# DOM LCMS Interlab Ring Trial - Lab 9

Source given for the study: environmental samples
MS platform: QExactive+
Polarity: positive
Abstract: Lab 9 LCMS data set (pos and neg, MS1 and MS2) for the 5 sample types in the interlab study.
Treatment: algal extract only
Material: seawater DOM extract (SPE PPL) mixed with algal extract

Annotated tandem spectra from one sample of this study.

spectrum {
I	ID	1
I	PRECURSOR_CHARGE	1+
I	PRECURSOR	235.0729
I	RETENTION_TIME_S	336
79.0548 : 14 (C6H7+)
90.9949 : 10 (C4H4K+)
93.0703 : 51 (C7H9+)
97.0652 : 10 (C6H9O+)
115.0311 : 7
121.0649 : 30 (C8H9O+)
139.0753 : 14 (C8H11O2+ (loss of C3H5KO))
147.0570 : 100 (C8H12K+ (loss of C3H4O3))
157.0414 : 12 (C9H10K+ (loss of C2H6O3))
175.0519 : 65 (C9H12KO+ (loss of C2H4O2))
}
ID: Composition C11H16KO3+; not identified further. Another ion of the same compound would help confirm this.

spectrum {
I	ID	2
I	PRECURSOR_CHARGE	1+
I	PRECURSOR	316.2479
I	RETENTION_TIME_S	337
81.0705 : 9 (C6H9+)
95.0859 : 7 (C7H11+)
116.1072 : 100 (C6H14NO+)
130.1227 : 35 (C7H16NO+)
166.1224 : 11 (C10H16NO+)
184.1330 : 47 (C10H18NO2+)
214.1798 : 7 (C12H24NO2+)
216.1592 : 56 (C11H22NO3+)
298.2373 : 24 (C17H32NO3+ (loss of H2O))
316.2474 : 25 (C17H34NO4+ (precursor))
}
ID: Best ion formula, uncertain: C17H34NO4+.

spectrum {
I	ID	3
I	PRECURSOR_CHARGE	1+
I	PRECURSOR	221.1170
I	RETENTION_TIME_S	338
133.1012 : 23 (C10H13+ (loss of C3H4O3))
161.0960 : 91 (C11H13O+ (loss of C2H4O2))
165.0546 : 22 (C9H9O3+ (loss of C4H8))
165.1385 : 21
175.1116 : 31 (C12H15O+ (loss of CH2O2))
179.1065 : 100 (C11H15O2+ (loss of C2H2O))
185.0960 : 22 (C13H13O+ (loss of 2 H2O))
193.1221 : 18 (C12H17O2+ (loss of CO))
203.1065 : 41 (C13H15O2+ (loss of H2O))
221.1171 : 94 (C13H17O3+ (precursor))
}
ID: Composition C13H17O3+; not identified further.

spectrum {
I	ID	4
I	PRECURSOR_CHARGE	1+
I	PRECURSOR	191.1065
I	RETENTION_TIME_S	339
109.0650 : 22 (C7H9O+ (loss of C5H6O))
109.1015 : 23 (C8H13+ (loss of C4H2O2))
131.0855 : 56 (C10H11+ (loss of C2H4O2))
133.1011 : 43 (C10H13+ (loss of C2H2O2))
135.0804 : 36 (C9H11O+ (loss of C3H4O))
145.1011 : 15 (C11H13+ (loss of CH2O2))
149.0960 : 35 (C10H13O+ (loss of C2H2O))
159.0804 : 16 (C11H11O+ (loss of CH4O))
173.1323 : 22
191.1065 : 100 (C12H15O2+ (precursor))
}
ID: Composition C12H15O2+; not identified further.

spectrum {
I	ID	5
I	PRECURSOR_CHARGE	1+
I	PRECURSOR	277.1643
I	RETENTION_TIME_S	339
83.0860 : 16 (C6H11+)
97.1016 : 57 (C7H13+)
107.0858 : 25 (C8H11+)
125.0962 : 100 (C8H13O+)
135.0804 : 18 (C9H11O+)
153.0909 : 19
189.1120 : 29 (C9H17O4+ (loss of C4H8O2))
203.1276 : 72 (C10H19O4+ (loss of C3H6O2))
227.1275 : 31 (C12H19O4+ (loss of CH6O2))
259.1538 : 58 (C13H23O5+ (loss of H2O))
}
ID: Ion C13H25O6+, likely [M+H]+ of C13H24O6; structure open.
Possible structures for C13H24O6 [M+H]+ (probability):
- 9-O-(2,3-dihydroxypropyl) 1-O-methyl nonanedioate, COC(=O)CCCCCCCC(=O)OCC(O)CO (in silico): 14%
- none of these: 86%

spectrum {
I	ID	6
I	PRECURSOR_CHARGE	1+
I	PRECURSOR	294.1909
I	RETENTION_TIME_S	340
97.1016 : 28 (C7H13+)
107.0859 : 14 (C8H11+)
125.0962 : 67 (C8H13O+)
135.0804 : 15 (C9H11O+)
153.0908 : 13 (C9H13O2+)
189.1120 : 22 (C9H17O4+)
203.1276 : 71 (C10H19O4+ (loss of C3H9NO2))
227.1275 : 27 (C12H19O4+ (loss of CH9NO2))
245.1383 : 13 (C12H21O5+ (loss of CH7NO))
259.1537 : 100 (C13H23O5+ (loss of H2O + NH3))
}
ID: Ion C13H28NO6+, likely [M+NH4]+ of C13H24O6; structure open.
Possible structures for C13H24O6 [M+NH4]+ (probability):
- 9-O-(2,3-dihydroxypropyl) 1-O-methyl nonanedioate, COC(=O)CCCCCCCC(=O)OCC(O)CO (in silico): 9%
- COC(=O)CCCCCCCC(=O)OC(CO)CO (in silico): 3%
- none of these: 88%

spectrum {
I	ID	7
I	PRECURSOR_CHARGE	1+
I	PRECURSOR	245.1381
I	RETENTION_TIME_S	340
55.0550 : 16 (C4H7+)
83.0861 : 21 (C6H11+)
97.1016 : 67 (C7H13+)
107.0859 : 21 (C8H11+)
125.0962 : 96 (C8H13O+)
171.1014 : 16 (C9H15O3+ (loss of C3H6O2))
185.1090 : 16
189.1120 : 88 (C9H17O4+ (loss of C3H4O))
227.1276 : 37 (C12H19O4+ (loss of H2O))
245.1384 : 100 (C12H21O5+ (precursor))
}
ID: Composition C12H21O5+; not identified further.

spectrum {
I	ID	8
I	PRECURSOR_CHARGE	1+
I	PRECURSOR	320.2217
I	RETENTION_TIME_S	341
134.0963 : 2 (C9H12N+)
158.1172 : 1 (C8H16NO2+)
232.1333 : 1 (C14H18NO2+ (loss of C5H12O))
242.1901 : 1 (C17H24N+ (loss of C2H6O3))
260.2008 : 2 (C17H26NO+ (loss of C2H4O2))
270.1852 : 3 (C18H24NO+ (loss of CH6O2))
288.1955 : 23 (C18H26NO2+ (loss of CH4O))
302.1749 : 3
302.2111 : 20 (C19H28NO2+ (loss of H2O))
320.2215 : 100 (C19H30NO3+ (precursor))
}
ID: Ion C19H30NO3+, likely [M+H]+ of C19H29NO3; structure open.

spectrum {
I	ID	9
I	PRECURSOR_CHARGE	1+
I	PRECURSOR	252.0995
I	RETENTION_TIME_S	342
93.0703 : 18 (C7H9+)
121.0650 : 12 (C8H9O+)
139.0752 : 10 (C8H11O2+)
147.0571 : 52 (C7H12ClO+)
175.0520 : 100 (C8H12ClO2+ (loss of C2H7NO2))
206.1535 : 9
220.1330 : 13
234.1485 : 44
234.1848 : 17
235.0730 : 45 (C10H16ClO4+ (loss of NH3))
}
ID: Ion C10H19ClNO4+, likely [M+NH4]+ of C10H15ClO4; structure open.

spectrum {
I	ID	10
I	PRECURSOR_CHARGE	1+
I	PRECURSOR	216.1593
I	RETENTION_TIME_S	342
69.0705 : 6 (C5H9+)
81.0704 : 6 (C6H9+)
93.0703 : 5 (C7H9+)
97.1016 : 6 (C7H13+)
121.1014 : 29 (C9H13+ (loss of C2H9NO3))
138.1277 : 8 (C9H16N+ (loss of C2H6O3))
139.1117 : 30 (C9H15O+ (loss of C2H7NO2))
149.0961 : 10 (C10H13O+ (loss of CH9NO2))
156.1382 : 10 (C9H18NO+ (loss of C2H4O2))
184.1331 : 100 (C10H18NO2+ (loss of CH4O))
}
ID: Ion C11H22NO3+, likely [M+H]+ of C11H21NO3; structure open.

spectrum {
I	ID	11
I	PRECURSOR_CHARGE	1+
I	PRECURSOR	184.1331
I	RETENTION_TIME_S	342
69.0705 : 27 (C5H9+)
81.0704 : 24 (C6H9+)
93.0703 : 25 (C7H9+ (loss of C3H9NO2))
97.1016 : 32 (C7H13+ (loss of C3H5NO2))
121.1013 : 84 (C9H13+ (loss of CH5NO2))
138.1277 : 44 (C9H16N+ (loss of CH2O2))
139.1117 : 57 (C9H15O+ (loss of CH3NO))
149.0960 : 20 (C10H13O+ (loss of H2O + NH3))
156.1382 : 28 (C9H18NO+ (loss of CO))
184.1331 : 100 (C10H18NO2+ (precursor))
}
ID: Composition C10H18NO2+; not identified further. Co-elutes with 10, which gives this ion as a fragment: possibly formed in the source.

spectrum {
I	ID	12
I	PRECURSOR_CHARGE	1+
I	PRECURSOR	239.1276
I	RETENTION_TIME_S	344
133.1012 : 21 (C10H13+)
143.0855 : 12 (C11H11+ (loss of C2H8O4))
151.1116 : 13 (C10H15O+ (loss of C3H4O3))
161.0959 : 48 (C11H13O+ (loss of C2H6O3))
175.1116 : 13 (C12H15O+ (loss of CH2O2 + H2O))
179.1065 : 100 (C11H15O2+ (loss of C2H4O2))
193.1222 : 17 (C12H17O2+ (loss of CH2O2))
203.1065 : 91 (C13H15O2+ (loss of 2 H2O))
221.1170 : 82 (C13H17O3+ (loss of H2O))
239.1276 : 51 (C13H19O4+ (precursor))
}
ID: Ion C13H19O4+, likely [M+H]+ of C13H18O4; structure open.

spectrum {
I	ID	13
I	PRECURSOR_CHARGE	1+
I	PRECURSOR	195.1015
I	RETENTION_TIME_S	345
68.9977 : 10 (C3HO2+)
85.1017 : 9
107.0858 : 11 (C8H11+ (loss of C3H4O3))
121.1013 : 8 (C9H13+ (loss of C2H2O3))
125.0962 : 17 (C8H13O+ (loss of C3H2O2))
135.0804 : 8 (C9H11O+ (loss of C2H4O2))
136.0473 : 9
153.0909 : 100 (C9H13O2+ (loss of C2H2O))
177.0909 : 8 (C11H13O2+ (loss of H2O))
195.1016 : 35 (C11H15O3+ (precursor))
}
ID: Composition C11H15O3+; not identified further.

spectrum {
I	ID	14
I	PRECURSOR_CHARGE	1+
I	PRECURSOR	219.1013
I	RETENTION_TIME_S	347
131.0855 : 5 (C10H11+ (loss of C3H4O3))
142.0776 : 22 (C11H10+•)
145.1010 : 5 (C11H13+ (loss of C2H2O3))
157.1010 : 100 (C12H13+ (loss of CH2O3))
173.0960 : 17 (C12H13O+ (loss of CH2O2))
175.1115 : 79 (C12H15O+ (loss of CO2))
183.0803 : 7 (C13H11O+ (loss of 2 H2O))
201.0907 : 85 (C13H13O2+ (loss of H2O))
219.1013 : 61 (C13H15O3+ (precursor))
}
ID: Ion C13H15O3+, likely [M+H]+ of C13H14O3; structure open.

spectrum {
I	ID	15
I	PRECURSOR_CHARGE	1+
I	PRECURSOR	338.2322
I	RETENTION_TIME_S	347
288.1954 : 14 (C18H26NO2+ (loss of CH6O2))
320.2216 : 100 (C19H30NO3+ (loss of H2O))
338.2317 : 14 (C19H32NO4+ (precursor))
}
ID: Ion C19H32NO4+, likely [M+H]+ of C19H31NO4; structure open.
Possible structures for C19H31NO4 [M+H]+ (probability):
- CCCCCC(O)C=Cc1ocnc1CCCCCCC(=O)OC: 46%
- COC(=O)CCCCC(O)CCCCCCc1ccc(O)c(C)n1 (in silico): 5%
- none of these: 49%

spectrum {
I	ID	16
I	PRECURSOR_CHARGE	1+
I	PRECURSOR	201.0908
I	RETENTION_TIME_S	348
128.9508 : 5
129.0699 : 5 (C10H9+ (loss of C3H4O2))
131.0855 : 11 (C10H11+ (loss of C3H2O2))
142.0776 : 6 (C11H10+•)
146.9612 : 5
155.0854 : 6 (C12H11+ (loss of CH2O2))
157.0647 : 9 (C11H9O+ (loss of C2H4O))
173.0960 : 45 (C12H13O+ (loss of CO))
183.0803 : 24 (C13H11O+ (loss of H2O))
201.0908 : 100 (C13H13O2+ (precursor))
}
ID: Composition C13H13O2+; not identified further.

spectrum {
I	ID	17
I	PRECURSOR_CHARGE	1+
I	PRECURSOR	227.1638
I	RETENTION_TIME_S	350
71.0498 : 7 (C4H7O+)
107.0858 : 7 (C8H11+)
109.1014 : 100 (C8H13+)
121.1013 : 11 (C9H13+)
127.1118 : 24 (C8H15O+)
133.1011 : 17 (C10H13+ (loss of C3H10O3))
149.1324 : 24 (C11H17+ (loss of C2H6O3))
173.1323 : 11 (C13H17+ (loss of 3 H2O))
191.1428 : 18 (C13H19O+ (loss of 2 H2O))
209.1534 : 10 (C13H21O2+ (loss of H2O))
}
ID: Ion C13H23O3+, likely [M+H]+ of C13H22O3; structure open.

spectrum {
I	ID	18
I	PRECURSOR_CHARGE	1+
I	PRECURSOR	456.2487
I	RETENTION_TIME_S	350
257.1281 : 29 (C15H17N2O2+)
285.1229 : 20 (C16H17N2O3+)
303.1335 : 26 (C16H19N2O4+)
317.1493 : 4 (C17H21N2O4+)
394.2009 : 57 (C24H28NO4+ (loss of CH6N2O))
411.2273 : 20 (C24H31N2O4+ (loss of CH3NO))
421.2110 : 5
422.1960 : 9
439.2224 : 29 (C25H31N2O5+ (loss of NH3))
456.2488 : 100 (C25H34N3O5+ (precursor))
}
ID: Composition C25H34N3O5+; not identified further.

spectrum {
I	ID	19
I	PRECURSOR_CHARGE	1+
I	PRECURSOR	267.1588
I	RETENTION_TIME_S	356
109.1014 : 100 (C8H13+)
127.1118 : 14 (C8H15O+)
183.1014 : 19 (C10H15O3+ (loss of C5H8O))
189.1272 : 31 (C13H17O+ (loss of C2H6O3))
207.1378 : 25 (C13H19O2+ (loss of C2H4O2))
221.1533 : 17 (C14H21O2+ (loss of CH2O2))
231.1378 : 12 (C15H19O2+ (loss of 2 H2O))
249.1483 : 38 (C15H21O3+ (loss of H2O))
249.2322 : 11
267.1587 : 34 (C15H23O4+ (precursor))
}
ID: Composition C15H23O4+; not identified further.

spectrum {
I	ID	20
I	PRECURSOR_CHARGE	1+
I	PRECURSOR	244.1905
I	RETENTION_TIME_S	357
69.0207 : 12
88.0398 : 14
109.1015 : 100 (C8H13+)
127.1119 : 49 (C8H15O+)
133.1013 : 21 (C10H13+)
149.1325 : 24 (C11H17+ (loss of C2H9NO3))
184.0756 : 19
191.1428 : 30 (C13H19O+ (loss of 2 H2O + NH3))
209.1534 : 51 (C13H21O2+ (loss of H2O + NH3))
233.8995 : 14
}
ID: Ion C13H26NO3+, likely [M+NH4]+ of C13H22O3; structure open.

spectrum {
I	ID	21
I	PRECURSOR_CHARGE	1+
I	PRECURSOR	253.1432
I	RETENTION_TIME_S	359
107.0858 : 17 (C8H11+)
109.1014 : 19 (C8H13+)
123.0442 : 92 (C7H7O2+)
161.1324 : 30 (C12H17+ (loss of C2H4O4))
189.1273 : 28 (C13H17O+ (loss of CH2O2 + H2O))
199.1116 : 16 (C14H15O+ (loss of 3 H2O))
207.1378 : 19 (C13H19O2+ (loss of CH2O2))
217.1222 : 19 (C14H17O2+ (loss of 2 H2O))
235.1325 : 43 (C14H19O3+ (loss of H2O))
253.1431 : 100 (C14H21O4+ (precursor))
}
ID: Ion C14H21O4+, likely [M+H]+ of C14H20O4; structure open.

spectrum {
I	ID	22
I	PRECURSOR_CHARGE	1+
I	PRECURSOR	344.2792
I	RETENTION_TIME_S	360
71.0862 : 67 (C5H11+)
97.1016 : 56 (C7H13+)
99.0808 : 87 (C6H11O+)
107.0858 : 31 (C8H11+)
125.0962 : 87 (C8H13O+)
128.1434 : 62
135.0804 : 25 (C9H11O+)
153.0909 : 20 (C9H13O2+)
203.1276 : 100 (C10H19O4+)
277.2160 : 42 (C18H29O2+ (loss of CH9NO2))
}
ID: Composition C19H38NO4+; not identified further. Likely class: Fatty Acyls.

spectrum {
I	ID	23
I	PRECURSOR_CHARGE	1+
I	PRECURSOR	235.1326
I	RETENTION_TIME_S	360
107.0858 : 18 (C8H11+)
119.0857 : 11 (C9H11+)
123.0442 : 100 (C7H7O2+)
147.0803 : 17 (C10H11O+ (loss of C4H8O2))
161.1323 : 18 (C12H17+ (loss of C2H2O3))
171.1167 : 11 (C13H15+ (loss of CH2O2 + H2O))
189.1272 : 21 (C13H17O+ (loss of CH2O2))
211.9270 : 16
217.1222 : 23 (C14H17O2+ (loss of H2O))
235.1326 : 32 (C14H19O3+ (precursor))
}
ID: Composition C14H19O3+; not identified further. Possibly an in-source product of 21.

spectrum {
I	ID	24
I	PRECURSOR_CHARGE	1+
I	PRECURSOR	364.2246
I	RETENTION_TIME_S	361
172.1331 : 6 (C9H18NO2+)
178.0992 : 100 (C9H17KN+)
293.2105 : 4
364.2242 : 15 (C19H35KNO3+ (precursor))
}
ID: Composition C19H35KNO3+; not identified further. Another ion of the same compound would help confirm this.

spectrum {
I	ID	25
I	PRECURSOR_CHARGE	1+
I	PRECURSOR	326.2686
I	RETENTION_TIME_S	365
100.1124 : 26 (C6H14N+)
109.1014 : 2 (C8H13+)
137.0960 : 1 (C9H13O+)
154.1225 : 8 (C9H16NO+)
186.1487 : 17 (C10H20NO2+)
236.2003 : 1 (C15H26NO+ (loss of C4H10O2))
268.2268 : 29 (C16H30NO2+ (loss of C3H6O))
326.2685 : 100 (C19H36NO3+ (precursor))
}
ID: Composition C19H36NO3+; not identified further.

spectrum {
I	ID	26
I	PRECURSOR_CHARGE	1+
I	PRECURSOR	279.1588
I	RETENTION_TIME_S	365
95.0495 : 25 (C6H7O+)
121.1013 : 33 (C9H13+)
141.0545 : 35 (C7H9O3+)
149.0232 : 45 (C8H5O3+)
149.0960 : 43 (C10H13O+)
201.1272 : 33 (C14H17O+ (loss of C2H6O3))
229.1220 : 33 (C15H17O2+ (loss of CH6O2))
233.1536 : 26 (C15H21O2+ (loss of CH2O2))
261.1481 : 36 (C16H21O3+ (loss of H2O))
279.1580 : 100 (C16H23O4+ (precursor))
}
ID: Composition C16H23O4+; not identified further.

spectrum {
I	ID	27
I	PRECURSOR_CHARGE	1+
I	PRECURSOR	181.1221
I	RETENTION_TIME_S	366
81.0704 : 14 (C6H9+)
93.0703 : 17 (C7H9+ (loss of C4H8O2))
107.0858 : 17 (C8H11+ (loss of C3H6O2))
116.9721 : 13
121.1013 : 100 (C9H13+ (loss of C2H4O2))
123.0805 : 12 (C8H11O+ (loss of C3H6O))
125.0598 : 11 (C7H9O2+ (loss of C4H8))
135.1168 : 24 (C10H15+ (loss of CH2O2))
163.1116 : 32 (C11H15O+ (loss of H2O))
181.1221 : 47 (C11H17O2+ (precursor))
}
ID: [M+H]+ of C11H16O2. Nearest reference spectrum Dihydroactinidiolide, C12=CC(=O)OC1(C)CCCC2(C)C; the fit is partial, so an isomer is as likely. Belongs to Organoheterocyclic compounds > Benzofurans.

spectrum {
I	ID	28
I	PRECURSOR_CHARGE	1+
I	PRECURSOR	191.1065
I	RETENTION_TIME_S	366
97.0652 : 20 (C6H9O+ (loss of C6H6O))
107.0494 : 100 (C7H7O+ (loss of C5H8O))
107.0858 : 13 (C8H11+ (loss of C4H4O2))
131.0855 : 12 (C10H11+ (loss of C2H4O2))
135.0804 : 58 (C9H11O+ (loss of C3H4O))
145.1011 : 20 (C11H13+ (loss of CH2O2))
163.1116 : 23 (C11H15O+ (loss of CO))
173.0960 : 45 (C12H13O+ (loss of H2O))
173.1323 : 17
191.1065 : 62 (C12H15O2+ (precursor))
}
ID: Composition C12H15O2+; not identified further.

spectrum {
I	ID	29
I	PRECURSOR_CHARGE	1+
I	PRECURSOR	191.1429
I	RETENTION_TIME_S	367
97.0652 : 11 (C6H9O+ (loss of C7H10))
107.0494 : 38 (C7H7O+ (loss of C6H12))
107.0858 : 15 (C8H11+ (loss of C5H8O))
121.1013 : 13 (C9H13+ (loss of C4H6O))
133.1012 : 10 (C10H13+ (loss of C3H6O))
135.0804 : 100 (C9H11O+ (loss of C4H8))
145.1011 : 10 (C11H13+ (loss of C2H6O))
173.0960 : 17
173.1323 : 22 (C13H17+ (loss of H2O))
191.1428 : 73 (C13H19O+ (precursor))
}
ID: Composition C13H19O+; not identified further.

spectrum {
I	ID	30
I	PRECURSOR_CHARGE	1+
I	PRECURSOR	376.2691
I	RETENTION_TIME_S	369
81.0704 : 63 (C6H9+)
97.0652 : 56 (C6H9O+)
109.0651 : 53 (C7H9O+)
123.0807 : 32 (C8H11O+)
125.0961 : 33 (C8H13O+)
173.1172 : 39 (C9H17O3+)
273.1848 : 45 (C18H25O2+)
291.1949 : 92
305.2109 : 40 (C19H29O3+ (loss of H9NO3))
323.2214 : 100 (C19H31O4+ (loss of 2 H2O + NH3))
}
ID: Ion C19H38NO6+, likely [M+NH4]+ of C19H34O6; structure open.
